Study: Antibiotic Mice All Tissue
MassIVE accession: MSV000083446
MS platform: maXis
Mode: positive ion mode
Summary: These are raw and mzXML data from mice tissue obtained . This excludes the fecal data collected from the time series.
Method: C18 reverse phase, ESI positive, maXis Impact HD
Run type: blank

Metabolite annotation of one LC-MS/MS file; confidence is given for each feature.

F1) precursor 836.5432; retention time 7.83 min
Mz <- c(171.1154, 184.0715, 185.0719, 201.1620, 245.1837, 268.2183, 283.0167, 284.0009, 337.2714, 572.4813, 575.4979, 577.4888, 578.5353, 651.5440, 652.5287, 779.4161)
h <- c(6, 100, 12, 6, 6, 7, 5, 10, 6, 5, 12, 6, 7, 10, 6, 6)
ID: C46H79NO10P+; most likely C46H78NO10P as [M+H]+. No structure assigned. Class: Glycerophospholipids.
Peaks: m/z 171.1154 C13H15+ | m/z 201.1620 C15H21+ | m/z 283.0167 C15H8O4P+ | m/z 337.2714 C21H37O3+

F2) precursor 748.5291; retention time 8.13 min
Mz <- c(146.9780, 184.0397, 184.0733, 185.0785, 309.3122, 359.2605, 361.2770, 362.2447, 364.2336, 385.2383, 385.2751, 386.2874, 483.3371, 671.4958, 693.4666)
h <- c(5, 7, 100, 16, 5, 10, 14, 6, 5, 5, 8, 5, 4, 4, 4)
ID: The ion is C43H75NO7P+. Class: Glycerophospholipids.
Peaks: m/z 184.0397 C11H6NO2+ | m/z 309.3122 C21H41O+ | m/z 361.2770 C26H35N+• | m/z 385.2383 C24H33O4+ | m/z 671.4958 C38H72O7P+ loss of C5H3N

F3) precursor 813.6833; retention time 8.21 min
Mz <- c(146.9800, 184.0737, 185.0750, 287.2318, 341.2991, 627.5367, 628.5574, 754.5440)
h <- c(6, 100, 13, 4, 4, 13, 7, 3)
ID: C47H94N2O6P+; most likely C47H93N2O6P as [M+H]+. No structure assigned. Class: Sphingolipids.

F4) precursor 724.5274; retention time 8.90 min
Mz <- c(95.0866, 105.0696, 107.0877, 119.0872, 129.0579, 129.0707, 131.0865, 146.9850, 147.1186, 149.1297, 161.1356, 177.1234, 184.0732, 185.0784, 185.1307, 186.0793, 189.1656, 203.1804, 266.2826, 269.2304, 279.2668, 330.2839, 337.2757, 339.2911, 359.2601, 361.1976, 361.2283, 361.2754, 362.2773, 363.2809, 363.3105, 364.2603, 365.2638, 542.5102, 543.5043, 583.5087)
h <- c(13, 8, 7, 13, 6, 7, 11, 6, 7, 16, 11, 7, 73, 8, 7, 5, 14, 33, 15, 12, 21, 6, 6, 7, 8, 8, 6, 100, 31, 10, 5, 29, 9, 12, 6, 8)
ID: The ion is C41H75NO7P+. Class: Glycerophospholipids.
Peaks: m/z 105.0696 C8H9+ | m/z 129.0707 C10H9+ | m/z 146.9850 C4H4O4P+ | m/z 185.1307 C14H17+ | m/z 203.1804 C15H23+ | m/z 266.2826 C18H36N+ | m/z 279.2668 C19H35O+ | m/z 542.5102 C33H68NO4+ | m/z 583.5087 C39H67O3+

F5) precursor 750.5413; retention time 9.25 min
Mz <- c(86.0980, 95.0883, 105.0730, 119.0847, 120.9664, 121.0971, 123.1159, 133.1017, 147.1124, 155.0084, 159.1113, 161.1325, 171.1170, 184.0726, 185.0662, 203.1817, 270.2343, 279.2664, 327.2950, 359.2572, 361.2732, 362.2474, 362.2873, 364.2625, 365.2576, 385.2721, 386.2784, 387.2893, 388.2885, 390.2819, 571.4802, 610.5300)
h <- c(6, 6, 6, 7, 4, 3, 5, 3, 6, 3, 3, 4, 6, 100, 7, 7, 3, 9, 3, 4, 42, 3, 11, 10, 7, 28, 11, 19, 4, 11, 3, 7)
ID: The ion is C43H77NO7P+. Class: Glycerophospholipids.
Peaks: m/z 119.0847 C9H11+ | m/z 123.1159 C9H15+ | m/z 171.1170 C13H15+ | m/z 279.2664 C19H35O+ | m/z 361.2732 C23H37O3+ | m/z 387.2893 C25H39O3+ | m/z 610.5300 C37H73NO3P+

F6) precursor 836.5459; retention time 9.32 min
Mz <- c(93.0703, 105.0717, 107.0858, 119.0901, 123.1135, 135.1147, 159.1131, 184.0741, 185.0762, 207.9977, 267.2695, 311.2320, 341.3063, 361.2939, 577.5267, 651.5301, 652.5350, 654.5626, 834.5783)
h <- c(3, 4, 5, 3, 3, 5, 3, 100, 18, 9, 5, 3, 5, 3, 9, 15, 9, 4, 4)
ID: C46H79NO10P+; most likely C46H78NO10P as [M+H]+. No structure assigned. Class: Glycerophospholipids.
Peaks: m/z 107.0858 C8H11+ | m/z 267.2695 C18H35O+ | m/z 341.3063 C21H41O3+

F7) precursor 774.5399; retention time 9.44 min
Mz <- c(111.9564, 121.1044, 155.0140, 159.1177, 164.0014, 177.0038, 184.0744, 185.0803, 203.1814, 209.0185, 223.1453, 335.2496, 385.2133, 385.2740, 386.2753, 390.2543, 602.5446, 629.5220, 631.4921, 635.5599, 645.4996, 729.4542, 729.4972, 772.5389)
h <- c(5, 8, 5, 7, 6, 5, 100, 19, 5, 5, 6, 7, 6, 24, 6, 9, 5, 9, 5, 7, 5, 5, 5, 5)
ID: Best ion formula, uncertain: C45H77NO7P+. Class: Glycerophospholipids.
Peaks: m/z 159.1177 C12H15+ | m/z 223.1453 C10H24O3P+ | m/z 385.2740 C25H37O3+ | m/z 645.4996 C40H70O4P+

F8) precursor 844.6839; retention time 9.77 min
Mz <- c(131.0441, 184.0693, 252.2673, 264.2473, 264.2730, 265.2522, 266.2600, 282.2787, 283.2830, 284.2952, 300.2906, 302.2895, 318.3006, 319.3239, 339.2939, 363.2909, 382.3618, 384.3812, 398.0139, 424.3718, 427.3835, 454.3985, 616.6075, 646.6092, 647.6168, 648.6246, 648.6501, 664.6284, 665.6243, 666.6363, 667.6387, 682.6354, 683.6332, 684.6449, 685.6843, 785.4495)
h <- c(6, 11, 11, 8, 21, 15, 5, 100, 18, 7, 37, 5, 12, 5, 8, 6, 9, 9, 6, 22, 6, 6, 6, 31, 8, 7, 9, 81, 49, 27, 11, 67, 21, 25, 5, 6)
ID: C48H94NO10+; most likely C48H93NO10 as [M+H]+. No structure assigned. Class: Sphingolipids.
Peaks: m/z 252.2673 C17H34N+ | m/z 265.2522 C18H33O+ | m/z 282.2787 C18H36NO+ | m/z 284.2952 C18H38NO+ | m/z 300.2906 C18H38NO2+ | m/z 318.3006 C18H40NO3+ | m/z 384.3812 C24H50NO2+ | m/z 424.3718 C30H48O+• | m/z 646.6092 C42H80NO3+ | m/z 648.6246 C42H82NO3+ | m/z 665.6243 C46H81O2+ | m/z 666.6363 C42H84NO4+ | m/z 682.6354 C42H84NO5+ | m/z 683.6332 C46H83O3+ | m/z 684.6449 C42H86NO5+ | m/z 685.6843 C47H89O2+

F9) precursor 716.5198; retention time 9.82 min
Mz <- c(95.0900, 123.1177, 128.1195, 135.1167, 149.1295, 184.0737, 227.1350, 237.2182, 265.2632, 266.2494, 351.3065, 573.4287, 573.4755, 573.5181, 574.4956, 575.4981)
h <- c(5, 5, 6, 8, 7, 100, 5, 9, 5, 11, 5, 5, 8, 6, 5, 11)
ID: The ion is C39H75NO8P+. Class: Glycerophospholipids.
Peaks: m/z 123.1177 C9H15+ | m/z 135.1167 C10H15+ | m/z 266.2494 C17H32NO+ | m/z 351.3065 C26H39+ | m/z 573.4287 C32H62O6P+ | m/z 574.4956 C33H69NO4P+ | m/z 575.4981 C37H67O4+

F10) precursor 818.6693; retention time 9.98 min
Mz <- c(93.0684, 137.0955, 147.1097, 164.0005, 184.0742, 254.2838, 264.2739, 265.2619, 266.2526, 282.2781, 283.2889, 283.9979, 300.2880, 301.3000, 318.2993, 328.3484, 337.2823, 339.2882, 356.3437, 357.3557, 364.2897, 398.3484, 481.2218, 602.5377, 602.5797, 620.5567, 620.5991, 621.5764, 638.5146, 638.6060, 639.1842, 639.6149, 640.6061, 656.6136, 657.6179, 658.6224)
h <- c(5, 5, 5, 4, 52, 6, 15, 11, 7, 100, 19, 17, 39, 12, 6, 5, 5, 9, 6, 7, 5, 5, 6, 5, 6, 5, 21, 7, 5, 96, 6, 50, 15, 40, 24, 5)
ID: Level 4: C46H91NO10 | [M+H]+.
Peaks: m/z 137.0955 C9H13O+ | m/z 254.2838 C17H36N+ | m/z 282.2781 C18H36NO+ | m/z 300.2880 C18H38NO2+ | m/z 318.2993 C18H40NO3+ | m/z 339.2882 C21H39O3+ | m/z 602.5377 C35H72NO6+ | m/z 620.5991 C40H78NO3+ | m/z 621.5764 C40H77O4+ | m/z 638.5146 C34H72NO9+ | m/z 638.6060 C40H80NO4+ | m/z 640.6061 C43H78NO2+ | m/z 656.6136 C40H82NO5+ | m/z 657.6179 C44H81O3+

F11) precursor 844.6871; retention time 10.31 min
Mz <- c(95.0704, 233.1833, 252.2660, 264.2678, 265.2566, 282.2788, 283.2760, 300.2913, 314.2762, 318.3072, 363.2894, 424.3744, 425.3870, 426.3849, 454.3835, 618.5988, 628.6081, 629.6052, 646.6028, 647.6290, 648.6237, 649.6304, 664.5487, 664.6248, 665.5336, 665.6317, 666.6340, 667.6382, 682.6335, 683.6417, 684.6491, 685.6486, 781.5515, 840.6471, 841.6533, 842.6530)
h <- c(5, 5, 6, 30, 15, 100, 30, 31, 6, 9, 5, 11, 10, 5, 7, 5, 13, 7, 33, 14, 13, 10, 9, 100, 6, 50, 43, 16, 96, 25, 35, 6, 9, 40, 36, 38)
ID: C48H94NO10+; most likely C48H93NO10 as [M+H]+. No structure assigned. Class: Sphingolipids.
Peaks: m/z 252.2660 C17H34N+ | m/z 264.2678 C18H34N+ | m/z 282.2788 C18H36NO+ | m/z 300.2913 C18H38NO2+ | m/z 363.2894 C23H39O3+ | m/z 424.3744 C26H50NO3+ | m/z 629.6052 C39H81O5+ | m/z 646.6028 C46H78O+• | m/z 647.6290 C43H83O3+ | m/z 648.6237 C42H82NO3+ | m/z 649.6304 C46H81O+ | m/z 664.6248 C42H82NO4+ | m/z 666.6340 C42H84NO4+ | m/z 682.6335 C42H84NO5+ | m/z 684.6491 C42H86NO5+

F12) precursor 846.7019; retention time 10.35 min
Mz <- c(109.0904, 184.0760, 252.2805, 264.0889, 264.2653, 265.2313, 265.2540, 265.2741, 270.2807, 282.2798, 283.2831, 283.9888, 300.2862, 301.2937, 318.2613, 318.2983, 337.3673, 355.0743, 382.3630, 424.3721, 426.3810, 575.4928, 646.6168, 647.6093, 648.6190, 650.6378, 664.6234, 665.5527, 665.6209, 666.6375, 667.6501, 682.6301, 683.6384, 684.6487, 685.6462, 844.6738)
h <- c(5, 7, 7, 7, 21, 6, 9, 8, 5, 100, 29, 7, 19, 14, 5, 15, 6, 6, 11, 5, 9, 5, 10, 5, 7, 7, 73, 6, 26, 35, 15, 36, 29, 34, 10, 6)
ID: C48H96NO10+; most likely C48H95NO10 as [M+H]+. No structure assigned. Class: Sphingolipids.
Peaks: m/z 265.2540 C18H33O+ | m/z 282.2798 C18H36NO+ | m/z 318.2613 C17H36NO4+ | m/z 318.2983 C18H40NO3+ | m/z 664.6234 C42H82NO4+ | m/z 665.5527 C37H77O9+ | m/z 665.6209 C46H81O2+ | m/z 666.6375 C42H84NO4+ | m/z 682.6301 C42H84NO5+ | m/z 684.6487 C42H86NO5+ | m/z 685.6462 C46H85O3+

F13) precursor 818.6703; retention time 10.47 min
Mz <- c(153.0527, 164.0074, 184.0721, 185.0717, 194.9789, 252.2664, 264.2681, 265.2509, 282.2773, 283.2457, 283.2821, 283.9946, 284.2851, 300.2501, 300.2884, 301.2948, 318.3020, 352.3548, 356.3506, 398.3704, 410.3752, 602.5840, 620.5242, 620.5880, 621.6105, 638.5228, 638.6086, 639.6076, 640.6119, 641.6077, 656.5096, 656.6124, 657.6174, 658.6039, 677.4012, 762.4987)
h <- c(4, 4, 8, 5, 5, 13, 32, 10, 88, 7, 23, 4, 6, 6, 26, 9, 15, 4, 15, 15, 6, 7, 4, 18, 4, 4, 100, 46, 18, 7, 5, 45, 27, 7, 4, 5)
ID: C46H92NO10+; most likely C46H91NO10 as [M+H]+. No structure assigned. Class: Sphingolipids.
Peaks: m/z 252.2664 C17H34N+ | m/z 264.2681 C18H34N+ | m/z 265.2509 C18H33O+ | m/z 282.2773 C18H36NO+ | m/z 300.2884 C18H38NO2+ | m/z 318.3020 C18H40NO3+ | m/z 352.3548 C23H46NO+ | m/z 356.3506 C22H46NO2+ | m/z 410.3752 C29H48N+ | m/z 620.5880 C44H76O+• | m/z 638.5228 C34H72NO9+ | m/z 638.6086 C40H80NO4+ | m/z 639.6076 C44H79O2+ | m/z 641.6077 C40H81O5+ | m/z 656.6124 C40H82NO5+ | m/z 657.6174 C44H81O3+

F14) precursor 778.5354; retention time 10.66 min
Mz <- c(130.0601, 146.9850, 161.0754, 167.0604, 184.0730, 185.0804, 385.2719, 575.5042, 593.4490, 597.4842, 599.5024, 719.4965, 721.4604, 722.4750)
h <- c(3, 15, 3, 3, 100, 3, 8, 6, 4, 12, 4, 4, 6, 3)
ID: Lipid PC 36:6 (C44H76NO8P, [M+H]+); chains and positions are not fixed.
Peaks: m/z 146.9850 C4H4O4P+ | m/z 575.5042 C37H67O4+ | m/z 599.5024 C39H67O4+

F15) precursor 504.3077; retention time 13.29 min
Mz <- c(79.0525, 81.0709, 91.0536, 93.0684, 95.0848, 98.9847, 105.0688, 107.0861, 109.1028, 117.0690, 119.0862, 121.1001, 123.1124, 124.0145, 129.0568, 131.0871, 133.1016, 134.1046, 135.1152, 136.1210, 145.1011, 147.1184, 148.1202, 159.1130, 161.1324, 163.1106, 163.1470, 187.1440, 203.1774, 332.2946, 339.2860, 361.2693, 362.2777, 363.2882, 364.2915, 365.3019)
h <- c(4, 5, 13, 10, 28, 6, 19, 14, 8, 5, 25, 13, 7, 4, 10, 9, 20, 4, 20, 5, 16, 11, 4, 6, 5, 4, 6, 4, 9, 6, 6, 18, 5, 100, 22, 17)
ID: Level 3: LPE 20:3 | C25H46NO7P | [M+H]+.
Peaks: m/z 81.0709 C6H9+ | m/z 91.0536 C7H7+ | m/z 95.0848 C7H11+ | m/z 98.9847 H4O4P+ | m/z 105.0688 C8H9+ | m/z 107.0861 C8H11+ | m/z 117.0690 C9H9+ | m/z 119.0862 C9H11+ | m/z 121.1001 C9H13+ | m/z 124.0145 C2H7NO3P+ | m/z 133.1016 C10H13+ | m/z 145.1011 C11H13+ | m/z 161.1324 C12H17+ | m/z 163.1470 C12H19+ | m/z 203.1774 C15H23+ | m/z 332.2946 C22H38NO+ | m/z 339.2860 C21H39O3+ | m/z 363.2882 C23H39O3+ | m/z 365.3019 C23H41O3+
